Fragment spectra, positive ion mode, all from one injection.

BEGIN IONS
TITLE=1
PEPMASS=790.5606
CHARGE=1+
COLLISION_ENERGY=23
123.9587 66
184.0730 331
256.2749 70
504.4509 68
549.6710 68
577.5355 74 C41H69O+
605.5493 999 C39H73O4+
END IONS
[M+H]+ of PS 36:1, C42H80NO10P (rule-based lipid annotation). Eluted at 22.3 min.

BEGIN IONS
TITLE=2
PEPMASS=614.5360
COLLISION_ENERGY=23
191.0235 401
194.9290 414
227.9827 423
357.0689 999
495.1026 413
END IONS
No annotation. Eluted at 22.3 min.

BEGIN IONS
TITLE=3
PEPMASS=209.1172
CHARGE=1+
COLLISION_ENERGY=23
135.0804 767 C9H11O+
209.1172 999 C12H17O3+ (precursor)
END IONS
Ion formula C12H17O3+; adduct and structure open. Eluted at 22.4 min.

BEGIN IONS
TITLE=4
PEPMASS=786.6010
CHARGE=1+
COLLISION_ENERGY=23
184.0733 999 C5H15NO4P+
786.5999 223 C44H85NO8P+ (precursor)
END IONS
phosphatidylcholine; PC 36:2; C44H84NO8P; [M+H]+. Eluted at 22.5 min.

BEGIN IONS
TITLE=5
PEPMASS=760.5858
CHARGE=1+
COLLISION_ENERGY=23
184.0733 999 C5H15NO4P+
281.0516 51
299.0612 109
300.0630 62
301.0594 49
355.0700 49
431.0868 67
505.1042 75
760.5846 246 C42H83NO8P+ (precursor)
END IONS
PC 34:1, C42H82NO8P, [M+H]+; phosphatidylcholine by its class-specific fragments. Eluted at 22.6 min.

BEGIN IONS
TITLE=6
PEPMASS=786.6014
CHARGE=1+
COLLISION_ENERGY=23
88.9783 107
131.1586 109
184.0732 999 C5H15NO4P+
202.0658 140 C15H8N+
745.8129 106
786.6018 157 C44H85NO8P+ (precursor)
END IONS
PC 36:2, C44H84NO8P, [M+H]+; phosphatidylcholine by its class-specific fragments. Only the total of carbons and double bonds is known. Eluted at 22.7 min.

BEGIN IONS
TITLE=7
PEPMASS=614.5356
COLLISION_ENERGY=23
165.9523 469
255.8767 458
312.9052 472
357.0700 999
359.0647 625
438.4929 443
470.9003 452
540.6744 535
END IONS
Unassigned. Eluted at 22.7 min.

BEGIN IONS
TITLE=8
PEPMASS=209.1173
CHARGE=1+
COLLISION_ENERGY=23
135.0804 839 C9H11O+
209.1173 999 C12H17O3+ (precursor)
END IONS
Ion formula C12H17O3+; adduct and structure open. Eluted at 22.8 min.

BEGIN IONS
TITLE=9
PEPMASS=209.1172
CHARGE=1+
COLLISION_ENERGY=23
52.9904 37
135.0804 697 C9H11O+
142.0769 31
195.9081 34
209.1172 999 C12H17O3+ (precursor)
END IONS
Ion formula C12H17O3+; adduct and structure open. Eluted at 22.9 min.

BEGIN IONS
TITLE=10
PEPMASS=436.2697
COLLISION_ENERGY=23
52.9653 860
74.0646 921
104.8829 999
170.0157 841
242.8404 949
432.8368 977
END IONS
Unknown. Eluted at 23.0 min.

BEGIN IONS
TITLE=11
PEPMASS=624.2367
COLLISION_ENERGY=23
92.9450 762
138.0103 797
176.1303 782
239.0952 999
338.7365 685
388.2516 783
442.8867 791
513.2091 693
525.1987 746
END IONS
Unassigned. Eluted at 23.1 min.

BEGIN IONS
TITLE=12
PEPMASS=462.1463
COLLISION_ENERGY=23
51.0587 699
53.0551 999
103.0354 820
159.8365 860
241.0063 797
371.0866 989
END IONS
No annotation. Eluted at 23.1 min.

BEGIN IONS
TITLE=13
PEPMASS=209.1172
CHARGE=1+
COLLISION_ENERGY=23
70.0791 34
71.9735 37
86.0578 42
88.0916 38
97.9662 36
108.9442 37
135.0804 820 C9H11O+
209.1172 999 C12H17O3+ (precursor)
END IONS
Ion formula C12H17O3+; adduct and structure open. Eluted at 23.1 min.

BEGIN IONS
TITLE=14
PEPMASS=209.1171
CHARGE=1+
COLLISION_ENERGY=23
53.0424 35
85.9178 40
90.0684 36
96.0890 36
101.9999 33
135.0804 741 C9H11O+
209.1172 999 C12H17O3+ (precursor)
END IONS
Ion formula C12H17O3+; adduct and structure open. Eluted at 23.3 min.

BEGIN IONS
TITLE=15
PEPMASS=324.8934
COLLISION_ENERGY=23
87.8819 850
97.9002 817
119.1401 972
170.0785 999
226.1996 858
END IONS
Not annotated. Eluted at 23.3 min.

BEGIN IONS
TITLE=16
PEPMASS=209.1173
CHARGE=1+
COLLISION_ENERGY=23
63.0690 45
66.8920 45
97.0338 52
135.0804 811 C9H11O+
136.8782 47
187.0649 54
209.1172 999 C12H17O3+ (precursor)
END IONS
Ion formula C12H17O3+; adduct and structure open. Eluted at 23.5 min.

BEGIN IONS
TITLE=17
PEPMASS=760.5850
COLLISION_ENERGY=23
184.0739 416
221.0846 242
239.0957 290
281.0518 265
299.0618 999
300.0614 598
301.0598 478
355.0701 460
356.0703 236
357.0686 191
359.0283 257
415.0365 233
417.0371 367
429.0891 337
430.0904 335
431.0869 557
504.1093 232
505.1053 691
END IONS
Not annotated. Eluted at 23.6 min.

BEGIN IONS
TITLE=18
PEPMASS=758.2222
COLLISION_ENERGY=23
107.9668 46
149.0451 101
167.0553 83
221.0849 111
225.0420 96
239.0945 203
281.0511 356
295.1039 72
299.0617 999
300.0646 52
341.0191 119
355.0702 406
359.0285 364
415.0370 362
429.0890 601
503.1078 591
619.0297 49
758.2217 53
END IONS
Not annotated. Eluted at 24.3 min.

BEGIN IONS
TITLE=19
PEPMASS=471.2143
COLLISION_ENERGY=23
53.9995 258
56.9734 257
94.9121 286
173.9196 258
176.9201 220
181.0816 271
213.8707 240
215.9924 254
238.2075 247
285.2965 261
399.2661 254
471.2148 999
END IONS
No annotation. Eluted at 24.6 min.

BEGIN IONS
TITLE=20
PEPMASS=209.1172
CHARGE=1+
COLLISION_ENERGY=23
111.1059 49
112.1255 47
135.0804 897 C9H11O+
181.8594 45
209.1171 999 C12H17O3+ (precursor)
END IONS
Ion formula C12H17O3+; adduct and structure open. Eluted at 24.7 min.

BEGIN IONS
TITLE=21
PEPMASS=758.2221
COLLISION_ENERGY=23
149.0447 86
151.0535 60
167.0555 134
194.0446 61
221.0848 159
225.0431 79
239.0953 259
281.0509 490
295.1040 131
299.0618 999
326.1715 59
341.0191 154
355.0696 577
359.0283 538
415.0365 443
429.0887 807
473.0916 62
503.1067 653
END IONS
Unassigned. Eluted at 25.3 min.

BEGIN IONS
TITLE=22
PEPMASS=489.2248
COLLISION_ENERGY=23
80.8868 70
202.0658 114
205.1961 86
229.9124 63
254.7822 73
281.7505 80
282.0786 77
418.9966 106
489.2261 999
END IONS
No annotation. Eluted at 25.3 min.

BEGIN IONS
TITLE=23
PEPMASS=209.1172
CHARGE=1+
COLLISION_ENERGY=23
59.9949 44
108.9608 36
135.0804 635 C9H11O+
209.1172 999 C12H17O3+ (precursor)
END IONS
Ion formula C12H17O3+; adduct and structure open. Eluted at 25.4 min.

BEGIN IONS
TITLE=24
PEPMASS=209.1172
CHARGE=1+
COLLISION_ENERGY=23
51.9539 46
96.8771 43
97.0466 46
135.0803 786 C9H11O+
149.0029 43
209.1172 999 C12H17O3+ (precursor)
END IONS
Ion formula C12H17O3+; adduct and structure open. Eluted at 25.8 min.

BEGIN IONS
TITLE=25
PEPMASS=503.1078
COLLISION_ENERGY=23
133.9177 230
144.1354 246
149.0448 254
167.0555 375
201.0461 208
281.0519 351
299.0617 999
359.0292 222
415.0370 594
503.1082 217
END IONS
No confident match or formula. Eluted at 25.9 min.

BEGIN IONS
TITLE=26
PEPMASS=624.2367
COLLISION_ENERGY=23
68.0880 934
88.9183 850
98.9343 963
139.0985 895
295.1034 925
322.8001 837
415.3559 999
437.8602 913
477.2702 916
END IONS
Not annotated. Eluted at 25.9 min.

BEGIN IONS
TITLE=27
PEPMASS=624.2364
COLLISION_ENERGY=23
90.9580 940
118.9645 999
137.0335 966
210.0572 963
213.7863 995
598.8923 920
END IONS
Unassigned. Eluted at 25.9 min.

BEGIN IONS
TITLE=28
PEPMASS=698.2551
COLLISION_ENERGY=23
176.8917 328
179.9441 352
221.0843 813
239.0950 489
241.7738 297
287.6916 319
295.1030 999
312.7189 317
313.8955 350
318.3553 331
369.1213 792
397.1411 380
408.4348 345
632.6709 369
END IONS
Unknown. Eluted at 26.2 min.

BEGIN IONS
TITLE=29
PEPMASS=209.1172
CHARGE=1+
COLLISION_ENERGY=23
135.0804 788 C9H11O+
209.1172 999 C12H17O3+ (precursor)
END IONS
Ion formula C12H17O3+; adduct and structure open. Eluted at 26.5 min.

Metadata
Sample origin: Homo sapiens
MS platform: Thermo Orbitrap Exploris 240
Strain: HFF-hTERT fibroblasts
Treatment: HCMV infection (TB40/E-GFP)
Material: cultured fibroblast cells
Time: 48 hours post infection
Sample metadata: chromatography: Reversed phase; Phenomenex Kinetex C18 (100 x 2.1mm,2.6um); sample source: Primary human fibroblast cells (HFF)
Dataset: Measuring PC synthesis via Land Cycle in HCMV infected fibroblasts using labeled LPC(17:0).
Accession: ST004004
